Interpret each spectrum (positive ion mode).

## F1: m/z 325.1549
69.930 | 4
86.096 | 12 C5H12N+
120.081 | 13 C8H10N+
126.091 | 9 C7H12NO+
136.075 | 7 C8H10NO+
200.069 | 10
210.975 | 5
226.086 | 24 C14H12NO2+ (C5H9NO lost)
257.998 | 4
264.102 | 11 C17H14NO2+ (C2H7NO lost)
266.104 | 6
281.128 | 100 C17H17N2O2+ (C2H4O lost)
307.145 | 14 C19H19N2O2+ (H2O lost)
325.155 | 81 C19H21N2O3+ precursor
Call: The ion is C19H21N2O3+. Confidence 0.97. RT = 2.9 min

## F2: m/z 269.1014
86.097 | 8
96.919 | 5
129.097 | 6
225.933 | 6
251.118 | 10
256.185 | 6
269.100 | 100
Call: Unknown. RT = 3.0 min

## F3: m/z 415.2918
70.065 | 6 C4H8N+
72.081 | 42 C4H10N+
86.096 | 100 C5H12N+
116.071 | 5 C5H10NO2+
132.101 | 20 C6H14NO2+
141.102 | 9 C7H13N2O+
143.117 | 5 C7H15N2O+
157.134 | 12 C8H17N2O+
171.112 | 5 C8H15N2O2+
185.128 | 12 C9H17N2O2+
185.165 | 50 C10H21N2O+
203.139 | 22 C9H19N2O3+
213.159 | 28 C11H21N2O2+
231.170 | 8 C11H23N2O3+
275.789 | 4
284.197 | 5 C14H26N3O3+
300.174 | 4
Call: Ion C20H39N4O5+, likely [M+H]+ of C20H38N4O5; structure open. Likely class: Polypeptides. Confidence 0.98. RT = 3.0 min

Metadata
Source given for the study: environmental samples
MS platform: Q Exactive
Study design: Environmental samples from many habitats (soil, sediment, water, plants, animals) contributed to the Earth Microbiome Project were profiled by untargeted LC-MS/MS. The design is a cross-habitat survey without a single intervention; blanks and QC mixes are included.
Method: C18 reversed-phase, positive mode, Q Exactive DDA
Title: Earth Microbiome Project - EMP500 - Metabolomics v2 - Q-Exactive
